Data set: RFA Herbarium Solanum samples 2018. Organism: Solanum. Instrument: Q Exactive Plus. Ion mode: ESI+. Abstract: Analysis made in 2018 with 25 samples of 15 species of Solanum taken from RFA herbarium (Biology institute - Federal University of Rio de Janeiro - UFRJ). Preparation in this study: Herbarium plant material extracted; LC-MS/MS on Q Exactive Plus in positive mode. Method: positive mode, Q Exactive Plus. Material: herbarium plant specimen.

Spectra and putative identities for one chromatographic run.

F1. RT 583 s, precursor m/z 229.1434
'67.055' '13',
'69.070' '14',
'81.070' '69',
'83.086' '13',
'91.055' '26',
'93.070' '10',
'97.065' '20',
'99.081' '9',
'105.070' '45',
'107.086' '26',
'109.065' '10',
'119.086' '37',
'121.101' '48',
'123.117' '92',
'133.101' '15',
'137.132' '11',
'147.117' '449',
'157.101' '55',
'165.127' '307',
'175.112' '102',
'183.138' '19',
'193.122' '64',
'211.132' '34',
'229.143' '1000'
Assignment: Level 3: C12H20O4 | [M+H]+ | FA 12:2;O2 or isomer. Belongs to fatty acid.
Peak assignments: 229.143: C12H21O4+ precursor; 193.122: C12H17O2+; 183.138: C11H19O2+; 175.112: C12H15O+; 165.127: C11H17O+; 157.101: C12H13+; 147.117: C11H15+; 137.132: C10H17+; 133.101: C10H13+; 123.117: C9H15+; 121.101: C9H13+; 119.086: C9H11+; 109.065: C7H9O+; 107.086: C8H11+; 105.070: C8H9+; 99.081: C6H11O+; 97.065: C6H9O+; 93.070: C7H9+; 91.055: C7H7+; 83.086: C6H11+; 81.070: C6H9+; 69.070: C5H9+; 67.055: C5H7+

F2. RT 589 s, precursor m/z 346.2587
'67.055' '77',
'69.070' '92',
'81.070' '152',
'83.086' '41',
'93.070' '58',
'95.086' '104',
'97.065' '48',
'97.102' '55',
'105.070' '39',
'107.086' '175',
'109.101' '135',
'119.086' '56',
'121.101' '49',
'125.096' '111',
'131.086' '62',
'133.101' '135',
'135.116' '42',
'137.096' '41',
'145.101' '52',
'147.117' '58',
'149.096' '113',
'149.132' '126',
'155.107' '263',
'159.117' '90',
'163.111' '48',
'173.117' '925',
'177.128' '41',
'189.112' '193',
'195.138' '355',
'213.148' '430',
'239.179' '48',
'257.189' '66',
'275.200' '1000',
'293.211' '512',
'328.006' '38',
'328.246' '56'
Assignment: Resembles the [M+NH4]+ spectrum of FA 18:1;O3 (m/z 348.2744); the precursor differs by -H2. So [M+NH4]+ of C18H32O5. The scaffold is a hypothesis.
Peak assignments: 293.211: C18H29O3+; 275.200: C18H27O2+; 257.189: C18H25O+; 213.148: C12H21O3+; 177.128: C12H17O+; 173.117: C9H17O3+; 163.111: C11H15O+; 159.117: C12H15+; 155.107: C9H15O2+; 149.132: C11H17+; 149.096: C10H13O+; 147.117: C11H15+; 145.101: C11H13+; 137.096: C9H13O+; 135.116: C10H15+; 133.101: C10H13+; 131.086: C10H11+; 125.096: C8H13O+; 121.101: C9H13+; 119.086: C9H11+; 109.101: C8H13+; 107.086: C8H11+; 105.070: C8H9+

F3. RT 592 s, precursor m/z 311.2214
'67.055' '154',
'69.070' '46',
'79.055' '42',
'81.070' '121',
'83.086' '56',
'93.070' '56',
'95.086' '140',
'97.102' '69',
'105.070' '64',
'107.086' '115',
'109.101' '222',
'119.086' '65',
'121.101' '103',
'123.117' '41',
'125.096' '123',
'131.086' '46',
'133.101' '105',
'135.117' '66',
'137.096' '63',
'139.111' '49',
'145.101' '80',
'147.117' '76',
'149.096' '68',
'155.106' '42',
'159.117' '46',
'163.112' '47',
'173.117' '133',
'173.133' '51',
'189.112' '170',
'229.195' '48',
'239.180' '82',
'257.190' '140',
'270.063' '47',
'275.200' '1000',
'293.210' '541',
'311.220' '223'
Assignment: Ion formula C18H31O4+; adduct and structure open. Class: Fatty Acyls.
Peak assignments: 311.220: C18H31O4+ precursor; 293.210: C18H29O3+; 275.200: C18H27O2+; 257.190: C18H25O+; 239.180: C18H23+; 229.195: C17H25+; 189.112: C9H17O4+; 173.117: C9H17O3+; 163.112: C11H15O+; 159.117: C12H15+; 155.106: C9H15O2+; 149.096: C10H13O+; 147.117: C11H15+; 145.101: C11H13+; 139.111: C9H15O+; 137.096: C9H13O+; 135.117: C10H15+; 133.101: C10H13+; 131.086: C10H11+; 125.096: C8H13O+; 123.117: C9H15+; 121.101: C9H13+; 119.086: C9H11+; 109.101: C8H13+; 107.086: C8H11+; 105.070: C8H9+; 97.102: C7H13+; 95.086: C7H11+; 93.070: C7H9+; 83.086: C6H11+; 81.070: C6H9+; 79.055: C6H7+; 69.070: C5H9+; 67.055: C5H7+

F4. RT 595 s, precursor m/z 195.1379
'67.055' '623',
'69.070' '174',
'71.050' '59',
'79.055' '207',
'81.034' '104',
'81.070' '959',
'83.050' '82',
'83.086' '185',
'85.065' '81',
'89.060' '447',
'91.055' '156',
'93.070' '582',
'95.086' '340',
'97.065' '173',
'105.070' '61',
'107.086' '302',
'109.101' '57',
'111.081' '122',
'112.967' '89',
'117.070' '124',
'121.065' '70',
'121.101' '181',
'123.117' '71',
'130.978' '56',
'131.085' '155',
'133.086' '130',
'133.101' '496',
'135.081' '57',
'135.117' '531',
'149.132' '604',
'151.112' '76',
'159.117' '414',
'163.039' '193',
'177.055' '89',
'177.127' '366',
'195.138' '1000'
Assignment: Ion formula C12H19O2+; adduct and structure open.
Peak assignments: 195.138: C12H19O2+ precursor; 177.127: C12H17O+; 159.117: C12H15+; 151.112: C10H15O+; 149.132: C11H17+; 135.117: C10H15+; 135.081: C9H11O+; 133.101: C10H13+; 131.085: C10H11+; 123.117: C9H15+; 121.101: C9H13+; 121.065: C8H9O+; 117.070: C9H9+; 111.081: C7H11O+; 109.101: C8H13+; 107.086: C8H11+; 105.070: C8H9+; 97.065: C6H9O+; 95.086: C7H11+; 93.070: C7H9+; 91.055: C7H7+; 85.065: C5H9O+; 83.086: C6H11+; 83.050: C5H7O+; 81.070: C6H9+; 81.034: C5H5O+; 79.055: C6H7+; 71.050: C4H7O+; 69.070: C5H9+; 67.055: C5H7+

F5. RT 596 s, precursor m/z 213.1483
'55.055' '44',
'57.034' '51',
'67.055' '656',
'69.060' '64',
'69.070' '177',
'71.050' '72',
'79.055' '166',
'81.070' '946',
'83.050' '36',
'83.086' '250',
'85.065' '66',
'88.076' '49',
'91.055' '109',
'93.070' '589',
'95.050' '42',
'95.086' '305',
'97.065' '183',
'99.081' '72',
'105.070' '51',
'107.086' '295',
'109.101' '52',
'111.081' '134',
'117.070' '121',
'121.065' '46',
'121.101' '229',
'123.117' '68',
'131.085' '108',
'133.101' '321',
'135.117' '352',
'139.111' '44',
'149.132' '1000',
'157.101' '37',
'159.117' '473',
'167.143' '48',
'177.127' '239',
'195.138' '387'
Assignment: Ion formula C12H21O3+; adduct and structure open.
Peak assignments: 195.138: C12H19O2+; 177.127: C12H17O+; 167.143: C11H19O+; 159.117: C12H15+; 149.132: C11H17+; 139.111: C9H15O+; 135.117: C10H15+; 133.101: C10H13+; 131.085: C10H11+; 123.117: C9H15+; 121.101: C9H13+; 117.070: C9H9+; 111.081: C7H11O+; 109.101: C8H13+; 107.086: C8H11+; 105.070: C8H9+; 99.081: C6H11O+; 97.065: C6H9O+; 95.086: C7H11+; 95.050: C6H7O+; 93.070: C7H9+; 91.055: C7H7+; 85.065: C5H9O+; 83.086: C6H11+; 81.070: C6H9+; 79.055: C6H7+; 71.050: C4H7O+; 69.070: C5H9+; 67.055: C5H7+; 57.034: C3H5O+; 55.055: C4H7+
Ranked candidates for C12H22O4 [M+H-H2O]+: Dodecanedioic acid, O=C(O)CCCCCCCCCCC(=O)O (13%); none of these (87%)

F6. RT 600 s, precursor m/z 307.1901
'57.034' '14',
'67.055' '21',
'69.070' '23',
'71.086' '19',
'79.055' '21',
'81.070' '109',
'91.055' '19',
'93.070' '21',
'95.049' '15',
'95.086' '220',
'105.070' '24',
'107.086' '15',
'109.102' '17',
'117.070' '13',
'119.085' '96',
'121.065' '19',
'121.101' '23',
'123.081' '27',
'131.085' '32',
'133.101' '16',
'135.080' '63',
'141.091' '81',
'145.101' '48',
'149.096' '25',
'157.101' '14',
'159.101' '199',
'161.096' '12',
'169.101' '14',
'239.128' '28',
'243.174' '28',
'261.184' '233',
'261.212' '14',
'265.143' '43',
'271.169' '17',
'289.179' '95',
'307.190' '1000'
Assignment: Ion formula C18H27O4+; adduct and structure open.
Peak assignments: 307.190: C18H27O4+ precursor; 289.179: C18H25O3+; 271.169: C18H23O2+; 265.143: C15H21O4+; 261.184: C17H25O2+; 243.174: C17H23O+; 239.128: C13H19O4+; 161.096: C11H13O+; 159.101: C8H15O3+; 157.101: C12H13+; 149.096: C10H13O+; 145.101: C11H13+; 141.091: C8H13O2+; 135.080: C9H11O+; 133.101: C10H13+; 131.085: C10H11+; 123.081: C8H11O+; 121.101: C9H13+; 121.065: C8H9O+; 119.085: C9H11+; 117.070: C9H9+; 109.102: C8H13+; 107.086: C8H11+; 105.070: C8H9+; 95.086: C7H11+; 95.049: C6H7O+; 93.070: C7H9+; 91.055: C7H7+; 81.070: C6H9+; 79.055: C6H7+; 71.086: C5H11+; 69.070: C5H9+; 67.055: C5H7+; 57.034: C3H5O+

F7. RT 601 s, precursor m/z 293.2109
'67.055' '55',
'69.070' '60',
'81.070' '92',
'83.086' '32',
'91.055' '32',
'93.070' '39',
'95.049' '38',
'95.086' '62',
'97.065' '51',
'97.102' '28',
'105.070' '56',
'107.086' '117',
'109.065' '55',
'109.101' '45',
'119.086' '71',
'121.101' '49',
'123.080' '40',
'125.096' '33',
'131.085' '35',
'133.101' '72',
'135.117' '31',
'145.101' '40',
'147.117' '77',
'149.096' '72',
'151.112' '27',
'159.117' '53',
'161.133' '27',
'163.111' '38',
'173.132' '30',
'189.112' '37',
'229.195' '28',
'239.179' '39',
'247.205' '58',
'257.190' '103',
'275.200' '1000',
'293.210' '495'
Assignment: Ion formula C18H29O3+; adduct and structure open. Class: Fatty Acyls.
Peak assignments: 293.210: C18H29O3+ precursor; 275.200: C18H27O2+; 257.190: C18H25O+; 159.117: C12H15+; 149.096: C10H13O+; 147.117: C11H15+; 145.101: C11H13+; 133.101: C10H13+; 121.101: C9H13+; 119.086: C9H11+; 109.101: C8H13+; 109.065: C7H9O+; 107.086: C8H11+; 105.070: C8H9+; 97.065: C6H9O+; 95.086: C7H11+; 81.070: C6H9+; 69.070: C5H9+; 67.055: C5H7+

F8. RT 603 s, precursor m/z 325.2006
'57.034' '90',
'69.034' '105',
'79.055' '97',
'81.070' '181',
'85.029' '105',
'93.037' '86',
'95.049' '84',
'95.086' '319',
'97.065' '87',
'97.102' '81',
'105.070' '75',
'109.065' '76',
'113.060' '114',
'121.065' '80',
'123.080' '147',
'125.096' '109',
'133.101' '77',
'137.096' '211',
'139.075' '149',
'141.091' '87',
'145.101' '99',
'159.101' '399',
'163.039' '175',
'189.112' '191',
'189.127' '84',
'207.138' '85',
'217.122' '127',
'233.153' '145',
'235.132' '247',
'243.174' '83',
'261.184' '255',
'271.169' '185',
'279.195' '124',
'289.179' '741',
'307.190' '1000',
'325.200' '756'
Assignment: Ion formula C18H29O5+; adduct and structure open.
Peak assignments: 325.200: C18H29O5+ precursor; 307.190: C18H27O4+; 289.179: C18H25O3+; 279.195: C17H27O3+; 271.169: C18H23O2+; 261.184: C17H25O2+; 243.174: C17H23O+; 235.132: C14H19O3+; 233.153: C15H21O2+; 207.138: C13H19O2+; 189.127: C13H17O+; 189.112: C9H17O4+; 163.039: C9H7O3+; 159.101: C8H15O3+; 145.101: C11H13+; 141.091: C8H13O2+; 139.075: C8H11O2+; 137.096: C9H13O+; 133.101: C10H13+; 125.096: C8H13O+; 123.080: C8H11O+; 121.065: C8H9O+; 113.060: C6H9O2+; 109.065: C7H9O+; 105.070: C8H9+; 97.102: C7H13+; 97.065: C6H9O+; 95.086: C7H11+; 95.049: C6H7O+; 85.029: C4H5O2+; 81.070: C6H9+; 79.055: C6H7+; 69.034: C4H5O+; 57.034: C3H5O+

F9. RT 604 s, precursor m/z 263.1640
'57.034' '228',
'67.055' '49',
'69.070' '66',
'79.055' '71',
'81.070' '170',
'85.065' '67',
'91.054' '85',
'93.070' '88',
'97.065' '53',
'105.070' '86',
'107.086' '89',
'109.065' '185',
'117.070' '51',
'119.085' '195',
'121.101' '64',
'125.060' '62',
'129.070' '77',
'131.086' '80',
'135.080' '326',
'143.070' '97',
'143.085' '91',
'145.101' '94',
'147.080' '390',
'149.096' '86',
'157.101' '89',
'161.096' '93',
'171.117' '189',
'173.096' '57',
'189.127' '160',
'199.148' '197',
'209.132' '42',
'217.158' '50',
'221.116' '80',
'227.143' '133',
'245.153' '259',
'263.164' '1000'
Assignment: Ion formula C16H23O3+; adduct and structure open.
Peak assignments: 263.164: C16H23O3+ precursor; 245.153: C16H21O2+; 227.143: C16H19O+; 221.116: C13H17O3+; 217.158: C15H21O+; 209.132: C16H17+; 199.148: C15H19+; 189.127: C13H17O+; 173.096: C12H13O+; 171.117: C13H15+; 161.096: C11H13O+; 157.101: C12H13+; 149.096: C10H13O+; 147.080: C10H11O+; 145.101: C11H13+; 143.085: C11H11+; 143.070: C7H11O3+; 135.080: C9H11O+; 131.086: C10H11+; 129.070: C10H9+; 125.060: C7H9O2+; 121.101: C9H13+; 119.085: C9H11+; 117.070: C9H9+; 109.065: C7H9O+; 107.086: C8H11+; 105.070: C8H9+; 97.065: C6H9O+; 93.070: C7H9+; 91.054: C7H7+; 85.065: C5H9O+; 81.070: C6H9+; 79.055: C6H7+; 69.070: C5H9+; 67.055: C5H7+; 57.034: C3H5O+

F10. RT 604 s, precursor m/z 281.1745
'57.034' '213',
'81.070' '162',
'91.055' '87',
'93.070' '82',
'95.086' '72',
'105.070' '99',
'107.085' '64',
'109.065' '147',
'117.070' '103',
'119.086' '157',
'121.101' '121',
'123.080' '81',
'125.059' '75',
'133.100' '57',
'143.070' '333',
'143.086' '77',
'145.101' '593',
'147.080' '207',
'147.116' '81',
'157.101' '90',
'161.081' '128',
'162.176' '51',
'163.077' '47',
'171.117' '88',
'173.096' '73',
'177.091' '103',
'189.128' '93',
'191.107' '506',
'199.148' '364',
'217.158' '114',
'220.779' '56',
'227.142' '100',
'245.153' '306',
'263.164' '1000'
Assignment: C16H25O4+; most likely C16H24O4 as [M+H]+. No structure assigned.
Peak assignments: 263.164: C16H23O3+; 245.153: C16H21O2+; 227.142: C16H19O+; 217.158: C15H21O+; 199.148: C15H19+; 191.107: C12H15O2+; 189.128: C13H17O+; 177.091: C11H13O2+; 171.117: C13H15+; 161.081: C7H13O4+; 147.116: C11H15+; 147.080: C10H11O+; 145.101: C11H13+; 143.086: C11H11+; 143.070: C7H11O3+; 133.100: C10H13+; 125.059: C7H9O2+; 123.080: C8H11O+; 121.101: C9H13+; 119.086: C9H11+; 117.070: C9H9+; 109.065: C7H9O+; 107.085: C8H11+; 105.070: C8H9+; 95.086: C7H11+; 93.070: C7H9+; 91.055: C7H7+; 81.070: C6H9+; 57.034: C3H5O+
Ranked candidates for C16H24O4 [M+H]+: CCC(=O)C=CC1CCC(O)C1CC=CCCC(=O)O (7%); CC1CCCC=CC2CC(O)CC2C(O)C=CC(=O)O1 (7%); none of these (86%)

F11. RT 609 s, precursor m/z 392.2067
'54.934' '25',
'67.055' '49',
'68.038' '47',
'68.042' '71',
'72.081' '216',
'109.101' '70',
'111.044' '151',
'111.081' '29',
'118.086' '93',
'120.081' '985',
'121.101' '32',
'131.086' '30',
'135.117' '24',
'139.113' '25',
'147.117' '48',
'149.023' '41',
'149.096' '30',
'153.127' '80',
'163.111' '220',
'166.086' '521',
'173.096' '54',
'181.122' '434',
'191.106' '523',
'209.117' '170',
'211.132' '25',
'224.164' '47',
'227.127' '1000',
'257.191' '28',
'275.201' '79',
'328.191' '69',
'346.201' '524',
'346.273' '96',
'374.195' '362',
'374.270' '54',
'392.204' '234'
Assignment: C21H30NO6+; most likely C21H29NO6 as [M+H]+. No structure assigned. Class: Carboxylic acids and derivatives.
Peak assignments: 392.204: C21H30NO6+ precursor; 374.195: C21H28NO5+; 346.201: C20H28NO4+; 328.191: C20H26NO3+; 275.201: C18H27O2+; 227.127: C12H19O4+; 224.164: C13H22NO2+; 209.117: C12H17O3+; 191.106: C12H15O2+; 181.122: C11H17O2+; 173.096: C12H13O+; 166.086: C9H12NO2+; 163.111: C11H15O+; 153.127: C10H17O+; 149.023: C8H5O3+; 147.117: C11H15+; 120.081: C8H10N+; 118.086: C5H12NO2+; 111.044: C6H7O2+; 109.101: C8H13+; 72.081: C4H10N+; 67.055: C5H7+
Ranked candidates for C21H29NO6 [M+H]+: O=C(O)CCCCCCCC(=O)CCC(=O)NC(Cc1ccccc1)C(=O)O (in silico) (12%); none of these (88%)

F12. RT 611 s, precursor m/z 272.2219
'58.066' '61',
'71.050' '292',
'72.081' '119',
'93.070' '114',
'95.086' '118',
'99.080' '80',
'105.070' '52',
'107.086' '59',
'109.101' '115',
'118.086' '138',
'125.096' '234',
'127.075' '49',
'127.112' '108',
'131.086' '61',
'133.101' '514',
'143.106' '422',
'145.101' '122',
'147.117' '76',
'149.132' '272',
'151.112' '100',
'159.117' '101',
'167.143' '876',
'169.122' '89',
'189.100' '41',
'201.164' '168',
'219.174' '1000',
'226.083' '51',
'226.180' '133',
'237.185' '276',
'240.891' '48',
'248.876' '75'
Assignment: C15H30NO3+; most likely C15H26O3 as [M+NH4]+. No structure assigned.
Peak assignments: 237.185: C15H25O2+; 226.180: C13H24NO2+; 219.174: C15H23O+; 201.164: C15H21+; 169.122: C10H17O2+; 167.143: C11H19O+; 159.117: C12H15+; 149.132: C11H17+; 147.117: C11H15+; 145.101: C11H13+; 143.106: C8H15O2+; 133.101: C10H13+; 131.086: C10H11+; 127.112: C8H15O+; 127.075: C7H11O2+; 125.096: C8H13O+; 109.101: C8H13+; 107.086: C8H11+; 105.070: C8H9+; 99.080: C6H11O+; 95.086: C7H11+; 93.070: C7H9+; 71.050: C4H7O+
